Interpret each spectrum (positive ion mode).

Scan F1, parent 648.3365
214.119|1.00 (C9H16N3O3+); 279.134|0.69; 271.140|0.60 (C11H19N4O4+); 186.124|0.36 (C8H16N3O2+); 197.092|0.18 (C9H13N2O3+); 370.209|0.17; 342.214|0.14; 254.114|0.11; 212.103|0.07 (C9H14N3O3+)
Result: Likely formula C30H45N7O9 ([M+H]+, ion C30H46N7O9+). RT = 2.4 min.
Ranked candidates for C30H45N7O9 [M+H]+: CC(C)C(NC(=O)C(N)CC(N)=O)C(=O)NCC(=O)NC(C(=O)N1CCCC1C(=O)NC(Cc1ccc(O)cc1)C(=O)O)C(C)C (in silico), p=0.22; not listed, p=0.78

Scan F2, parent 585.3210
86.097|1.00 (C5H12N+); 229.155|0.88 (C11H21N2O3+); 245.114|0.65; 259.130|0.65; 200.139|0.35; 228.135|0.20 (C10H18N3O3+); 129.102|0.20 (C6H13N2O+); 366.237|0.18; 215.140|0.18 (C10H19N2O3+); 197.129|0.17 (C10H17N2O2+); 357.179|0.16; 214.119|0.15 (C9H16N3O3+); 341.221|0.15; 84.081|0.14 (C5H10N+); 343.202|0.14 (C20H27N2O3+); 309.145|0.13; 169.134|0.10 (C9H17N2O+); 286.139|0.09 (C12H20N3O5+); 87.056|0.09 (C3H7N2O+); 116.071|0.09 (C5H10NO2+); 339.168|0.09; 157.133|0.08 (C8H17N2O+); 244.167|0.08; 183.111|0.08; 201.124|0.08 (C9H17N2O3+); 448.891|0.07; 102.055|0.07 (C4H8NO2+); 198.993|0.07
Result: Likely formula C26H44N6O9 ([M+H]+, ion C26H45N6O9+). RT = 2.5 min

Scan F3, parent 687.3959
229.119|1.00 (C10H17N2O4+); 342.203|0.53 (C16H28N3O5+); 86.097|0.50 (C5H12N+); 185.165|0.36 (C10H21N2O+); 213.160|0.34 (C11H21N2O2+); 201.124|0.32 (C9H17N2O3+); 441.272|0.27; 171.149|0.19 (C9H19N2O+); 199.145|0.17 (C10H19N2O2+); 247.129|0.12; 413.278|0.11; 540.341|0.09; 148.061|0.08 (C5H10NO4+); 427.256|0.06; 243.134|0.06 (C11H19N2O4+); 328.186|0.05 (C15H26N3O5+); 344.256|0.05 (C17H34N3O4+); 687.396|0.05 (precursor); 215.140|0.04 (C10H19N2O3+); 102.055|0.04 (C4H8NO2+)
Result: Likely formula C31H54N6O11 ([M+H]+, ion C31H55N6O11+). RT = 2.5 min

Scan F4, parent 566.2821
120.081|1.00 (C8H10N+); 243.135|0.53 (C11H19N2O4+); 231.097|0.47 (C9H15N2O5+); 205.098|0.43 (C11H13N2O2+); 203.103|0.31 (C8H15N2O4+); 86.097|0.29 (C5H12N+); 288.137|0.27; 417.177|0.26 (C20H25N4O6+ (loss of C6H15NO3)); 84.045|0.25 (C4H6NO+); 213.087|0.24 (C9H13N2O4+); 197.129|0.23 (C10H17N2O2+); 306.146|0.23 (C15H20N3O4+); 129.102|0.20 (C6H13N2O+); 177.102|0.20 (C10H13N2O+); 270.109|0.19 (C11H16N3O5+); 102.055|0.18 (C4H8NO2+); 132.102|0.18 (C6H14NO2+); 435.188|0.16 (C20H27N4O7+ (loss of C6H13NO2)); 242.115|0.16; 344.184|0.16; 141.066|0.15 (C6H9N2O2+); 136.076|0.14 (C8H10NO+); 113.071|0.14 (C5H9N2O+); 260.140|0.13 (C14H18N3O2+); 401.204|0.12 (C17H29N4O7+ (loss of C9H11NO2)); 159.076|0.12 (C6H11N2O3+); 185.092|0.11 (C8H13N2O3+); 217.119|0.11 (C9H17N2O4+)
Result: Likely formula C26H39N5O9 ([M+H]+, ion C26H40N5O9+). Likely class: Polypeptides. RT = 2.5 min

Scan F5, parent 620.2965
215.139|1.00 (C10H19N2O3+); 243.134|0.73 (C11H19N2O4+); 261.091|0.55; 229.119|0.50 (C10H17N2O4+); 86.097|0.26 (C5H12N+); 197.129|0.24 (C10H17N2O2+); 201.124|0.22 (C9H17N2O3+); 102.055|0.21 (C4H8NO2+); 213.087|0.18 (C9H13N2O4+); 342.203|0.18 (C16H28N3O5+); 150.058|0.16 (C5H12NO2S+); 167.082|0.16 (C8H11N2O2+); 324.192|0.15 (C16H26N3O4+); 84.045|0.15 (C4H6NO+); 279.101|0.13; 378.169|0.13; 225.124|0.12 (C11H17N2O3+); 104.053|0.12 (C4H10NS+); 296.198|0.10 (C15H26N3O3+); 215.085|0.07; 471.246|0.06 (C21H35N4O8+ (loss of C5H11NO2S)); 141.066|0.06 (C6H9N2O2+)
Result: Likely formula C26H45N5O10S ([M+H]+, ion C26H46N5O10S+). RT = 2.5 min

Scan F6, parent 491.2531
263.139|1.00 (C14H19N2O3+); 243.134|0.70 (C11H19N2O4+); 155.118|0.68 (C8H15N2O+); 203.121|0.66 (C9H19N2OS+); 86.097|0.62 (C5H12N+); 215.139|0.44 (C10H19N2O3+); 229.155|0.40 (C11H21N2O3+); 231.117|0.38; 136.076|0.30 (C8H10NO+); 197.129|0.29 (C10H17N2O2+); 104.053|0.27 (C4H10NS+); 235.144|0.24 (C13H19N2O2+); 132.102|0.18 (C6H14NO2+); 120.081|0.18 (C8H10N+); 116.071|0.16 (C5H10NO2+); 261.090|0.14; 261.145|0.14 (C11H21N2O5+); 264.143|0.12; 173.092|0.11 (C7H13N2O3+); 201.123|0.11 (C9H17N2O3+); 277.155|0.09 (C15H21N2O3+); 102.055|0.08 (C4H8NO2+); 233.096|0.08; 183.113|0.08 (C9H15N2O2+); 84.045|0.08 (C4H6NO+); 247.112|0.08; 229.118|0.07 (C10H17N2O4+); 360.159|0.07 (C15H26N3O5S+ (loss of C6H13NO2))
Result: Likely formula C21H38N4O7S ([M+H]+, ion C21H39N4O7S+). Likely class: Carboxylic acids and derivatives. RT = 2.5 min

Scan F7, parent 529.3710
129.102|1.00 (C6H13N2O+); 186.124|0.84 (C8H16N3O2+); 529.371|0.55 (precursor); 86.097|0.35 (C5H12N+); 185.165|0.30 (C10H21N2O+); 317.219|0.26 (C14H29N4O4+); 84.081|0.18 (C5H10N+); 260.197|0.09 (C12H26N3O3+); 169.097|0.07 (C8H13N2O2+); 416.289|0.07; 213.160|0.07 (C11H21N2O2+); 141.102|0.05 (C7H13N2O+); 204.135|0.05 (C8H18N3O3+); 398.277|0.05 (C19H36N5O4+ (loss of C6H13NO2))
Result: Likely formula C25H48N6O6 ([M+H]+, ion C25H49N6O6+). Likely class: Carboxylic acids and derivatives. RT = 2.6 min

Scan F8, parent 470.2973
242.150|1.00 (C11H20N3O3+); 86.097|0.94 (C5H12N+); 229.155|0.39 (C11H21N2O3+); 131.118|0.31 (C6H15N2O+); 116.071|0.27 (C5H10NO2+); 355.234|0.20 (C17H31N4O4+ (loss of C5H9NO2)); 225.124|0.18 (C11H17N2O3+); 214.155|0.08 (C10H20N3O2+); 208.097|0.07 (C11H14NO3+); 197.129|0.05 (C10H17N2O2+); 129.102|0.04 (C6H13N2O+)
Result: Likely formula C22H39N5O6 ([M+H]+, ion C22H40N5O6+). RT = 2.6 min.
Ranked candidates for C22H39N5O6 [M+H]+: CC(C)CC(N)C(=O)NC(CCC(N)=O)C(=O)NC(CC(C)C)C(=O)N1CCCC1C(=O)O (in silico), p=0.06; CCC(C)C(NC(=O)C(CCC(N)=O)NC(=O)C(N)CC(C)C)C(=O)N1CCCC1C(=O)O (in silico), p=0.04; not listed, p=0.90

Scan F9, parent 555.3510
229.155|1.00 (C11H21N2O3+); 86.097|0.66 (C5H12N+); 343.198|0.59 (C15H27N4O5+); 185.165|0.37 (C10H21N2O+); 555.359|0.29; 213.160|0.23 (C11H21N2O2+); 327.204|0.22; 212.104|0.22; 279.133|0.19; 309.145|0.18 (C15H21N2O5+); 267.135|0.14; 326.171|0.11 (C15H24N3O5+); 325.189|0.10; 169.133|0.09 (C9H17N2O+); 87.055|0.09 (C3H7N2O+); 167.081|0.08 (C8H11N2O2+); 184.109|0.08 (C8H14N3O2+); 120.081|0.08 (C8H10N+); 195.077|0.07 (C9H11N2O3+); 136.076|0.07 (C8H10NO+); 116.071|0.07 (C5H10NO2+); 308.163|0.06; 183.150|0.06 (C10H19N2O+); 200.138|0.06; 424.216|0.05; 183.112|0.05 (C9H15N2O2+); 453.236|0.05 (C21H33N4O7+ (loss of C5H14N2)); 228.134|0.05 (C10H18N3O3+)
Result: Likely formula C26H46N6O7 ([M+H]+, ion C26H47N6O7+). Likely class: Polypeptides. RT = 2.6 min

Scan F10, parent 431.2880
86.097|1.00 (C5H12N+); 185.165|0.48 (C10H21N2O+); 219.134|0.27 (C9H19N2O4+); 173.129|0.23 (C8H17N2O2+); 213.160|0.19 (C11H21N2O2+); 159.113|0.17 (C7H15N2O2+); 201.124|0.15 (C9H17N2O3+); 132.102|0.13 (C6H14NO2+); 187.108|0.13 (C8H15N2O3+); 231.171|0.09 (C11H23N2O3+); 245.187|0.08 (C12H25N2O3+ (loss of C8H14N2O3)); 300.191|0.07 (C14H26N3O4+ (loss of C6H13NO2)); 129.102|0.05 (C6H13N2O+)
Result: Likely formula C20H38N4O6 ([M+H]+, ion C20H39N4O6+). Likely class: Polypeptides. RT = 2.6 min

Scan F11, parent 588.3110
247.111|1.00; 86.097|0.48 (C5H12N+); 243.134|0.34 (C11H19N2O4+); 215.140|0.20 (C10H19N2O3+); 346.179|0.07; 342.205|0.07 (C13H32N3O5S+); 199.181|0.06 (C11H23N2O+); 229.119|0.06 (C10H17N2O4+); 227.176|0.05 (C12H23N2O2+); 201.124|0.05 (C9H17N2O3+)
Result: Likely formula C26H45N5O8S ([M+H]+, ion C26H46N5O8S+). RT = 2.6 min

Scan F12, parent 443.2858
229.155|1.00 (C11H21N2O3+); 86.097|0.44 (C5H12N+); 187.144|0.24 (C9H19N2O2+); 116.071|0.12 (C5H10NO2+); 197.129|0.12 (C10H17N2O2+); 215.139|0.07 (C10H19N2O3+); 296.158|0.07; 345.186|0.07; 310.212|0.06 (C16H28N3O3+ (loss of C5H11NO3)); 101.071|0.05 (C4H9N2O+)
Result: Likely formula C21H38N4O6 ([M+H]+, ion C21H39N4O6+). RT = 2.6 min

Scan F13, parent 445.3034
86.097|1.00 (C5H12N+); 187.144|0.59 (C9H19N2O2+); 199.181|0.36 (C11H23N2O+); 215.139|0.30 (C10H19N2O3+); 231.171|0.21 (C11H23N2O3+); 219.134|0.20 (C9H19N2O4+); 173.129|0.19 (C8H17N2O2+); 227.176|0.14 (C12H23N2O2+); 132.102|0.12 (C6H14NO2+); 201.124|0.12 (C9H17N2O3+); 314.208|0.10 (C15H28N3O4+ (loss of C6H13NO2)); 101.071|0.07 (C4H9N2O+); 245.186|0.06 (C12H25N2O3+); 185.165|0.04 (C10H21N2O+)
Result: Likely formula C21H40N4O6 ([M+H]+, ion C21H41N4O6+). RT = 2.7 min

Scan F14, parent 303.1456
110.071|1.00 (C5H8N3+ (loss of C10H11NO3)); 303.145|0.16 (precursor); 86.097|0.13 (C5H12N+); 285.135|0.11 (C15H17N4O2+ (loss of H2O)); 120.081|0.09 (C8H10N+ (loss of C7H9N3O3)); 156.077|0.07 (C6H10N3O2+ (loss of C9H9NO)); 257.140|0.06 (C14H17N4O+ (loss of CH2O2)); 129.102|0.06 (C6H13N2O+ (loss of C9H6N2O2)); 84.081|0.06 (C5H10N+); 138.066|0.05 (C6H8N3O+ (loss of C9H11NO2))
Result: Ion formula C15H19N4O3+; adduct and structure open. Likely class: Carboxylic acids and derivatives. RT = 2.7 min

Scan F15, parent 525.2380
104.053|1.00 (C4H10NS+); 229.119|0.97 (C10H17N2O4+); 201.124|0.74 (C9H17N2O3+); 297.127|0.56; 166.087|0.33 (C9H12NO2+); 120.081|0.19 (C8H10N+); 102.055|0.15 (C4H8NO2+); 167.082|0.10 (C8H11N2O2+); 185.092|0.08 (C8H13N2O3+); 360.158|0.07; 183.113|0.06 (C9H15N2O2+); 86.097|0.05 (C5H12N+); 249.124|0.05 (C13H17N2O3+); 233.096|0.04
Result: Likely formula C24H36N4O7S ([M+H]+, ion C24H37N4O7S+). RT = 2.7 min.
Ranked candidates for C24H36N4O7S [M+H]+: CSCCC(NC(=O)C(CCC(=O)O)NC(=O)C(N)C(C)C)C(=O)NC(Cc1ccccc1)C(=O)O (in silico), p=0.16; not listed, p=0.84

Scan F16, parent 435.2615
185.165|1.00 (C10H21N2O+); 86.097|1.00 (C5H12N+); 213.160|0.33 (C11H21N2O2+); 435.259|0.27 (precursor); 223.108|0.20 (C11H15N2O3+); 166.086|0.17 (C9H12NO2+); 120.081|0.12 (C8H10N+); 177.102|0.07 (C10H13N2O+); 270.181|0.06 (C13H24N3O3+ (loss of C9H11NO2))
Result: Likely formula C22H34N4O5 ([M+H]+, ion C22H35N4O5+). RT = 2.7 min

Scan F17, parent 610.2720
120.081|1.00 (C8H10N+); 217.082|0.72 (C8H13N2O5+); 189.087|0.49 (C7H13N2O4+); 263.103|0.35 (C13H15N2O4+); 86.097|0.25 (C5H12N+); 154.050|0.18 (C7H8NO3+); 394.198|0.16 (C19H28N3O6+); 136.076|0.14 (C8H10NO+); 171.077|0.12 (C7H11N2O3+); 235.108|0.12 (C12H15N2O3+); 217.098|0.10 (C12H13N2O2+); 129.103|0.09 (C6H13N2O+); 247.129|0.08 (C10H19N2O5+); 132.102|0.07 (C6H14NO2+); 126.055|0.07 (C6H8NO2+); 173.092|0.06 (C7H13N2O3+); 595.654|0.05; 232.286|0.05; 459.927|0.05; 255.149|0.05 (C16H19N2O+); 100.016|0.05
Result: Likely formula C27H39N5O11 ([M+H]+, ion C27H40N5O11+). RT = 2.8 min

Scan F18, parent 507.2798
86.097|1.00 (C5H12N+); 185.165|0.74 (C10H21N2O+); 277.118|0.68 (C14H17N2O4+); 120.081|0.53 (C8H10N+); 213.160|0.38 (C11H21N2O2+); 166.087|0.35 (C9H12NO2+); 231.113|0.29 (C13H15N2O2+); 243.135|0.13 (C11H19N2O4+); 295.129|0.10 (C14H19N2O5+); 199.181|0.10 (C11H23N2O+); 84.045|0.08 (C4H6NO+); 281.113|0.08 (C13H17N2O5+); 215.139|0.07 (C10H19N2O3+); 342.202|0.06 (C16H28N3O5+ (loss of C9H11NO2)); 295.166|0.06 (C15H23N2O4+); 219.150|0.05 (C13H19N2O+); 102.055|0.05 (C4H8NO2+); 227.175|0.05 (C12H23N2O2+); 233.165|0.05 (C14H21N2O+)
Result: Likely formula C25H38N4O7 ([M+H]+, ion C25H39N4O7+). RT = 2.8 min.
Ranked candidates for C25H38N4O7 [M+H]+: CC(C)CC(N)C(=O)NC(Cc1ccccc1)C(=O)NC(CCC(=O)O)C(=O)NC(C(=O)O)C(C)C (in silico), p=0.12; CCC(C)C(N)C(=O)NC(Cc1ccccc1)C(=O)NC(CCC(=O)O)C(=O)NC(C(=O)O)C(C)C (in silico), p=0.03; not listed, p=0.85

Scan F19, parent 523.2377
231.113|1.00 (C13H15N2O2+); 120.081|0.99 (C8H10N+); 86.097|0.68 (C5H12N+); 249.124|0.66 (C13H17N2O3+); 259.108|0.49 (C14H15N2O3+); 247.129|0.46 (C10H19N2O5+); 132.102|0.28 (C6H14NO2+); 201.124|0.25 (C9H17N2O3+); 88.039|0.25 (C3H6NO2+); 374.135|0.24 (C18H20N3O6+ (loss of C6H15NO3)); 186.091|0.21 (C12H12NO+); 136.076|0.20 (C8H10NO+); 187.107|0.13 (C8H15N2O3+); 102.055|0.13 (C4H8NO2+); 229.119|0.12 (C10H17N2O4+); 84.045|0.10 (C4H6NO+); 277.119|0.09 (C14H17N2O4+); 212.092|0.09 (C10H14NO4+); 263.103|0.08 (C13H15N2O4+); 204.102|0.07 (C12H14NO2+); 133.061|0.06 (C4H9N2O3+); 166.086|0.06 (C9H12NO2+); 235.108|0.05 (C12H15N2O3+); 213.087|0.05 (C9H13N2O4+); 392.143|0.05; 141.102|0.04 (C7H13N2O+)
Result: Likely formula C24H34N4O9 ([M+H]+, ion C24H35N4O9+). RT = 2.8 min.
Ranked candidates for C24H34N4O9 [M+H]+: CC(C)CC(NC(=O)C(CC(=O)O)NC(=O)C(Cc1ccccc1)NC(=O)C(N)CCC(=O)O)C(=O)O (in silico), p=0.09; CCC(C)C(NC(=O)C(CC(=O)O)NC(=O)C(Cc1ccccc1)NC(=O)C(N)CCC(=O)O)C(=O)O (in silico), p=0.04; not listed, p=0.87

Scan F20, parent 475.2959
86.097|1.00 (C5H12N+); 185.165|0.28 (C10H21N2O+); 263.143|0.27 (C11H23N2O3S+); 213.160|0.26 (C11H21N2O2+); 199.181|0.25 (C11H23N2O+); 104.053|0.23 (C4H10NS+); 249.127|0.22; 229.155|0.20 (C11H21N2O3+); 227.176|0.16 (C12H23N2O2+); 150.059|0.13 (C5H12NO2S+); 215.139|0.09 (C10H19N2O3+); 120.081|0.08 (C8H10N+); 261.161|0.08 (C15H21N2O2+); 233.165|0.07 (C14H21N2O+); 116.070|0.04 (C5H10NO2+)
Result: Likely formula C22H42N4O5S ([M+H]+, ion C22H43N4O5S+). RT = 2.8 min

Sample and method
Source: Bacillus subtilis
Mass spectrometer: Q Exactive
Preparation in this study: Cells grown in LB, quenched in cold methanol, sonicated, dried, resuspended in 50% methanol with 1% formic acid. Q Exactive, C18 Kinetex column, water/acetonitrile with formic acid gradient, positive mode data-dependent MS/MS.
Data set: Bacillus-Fungus interaction IV
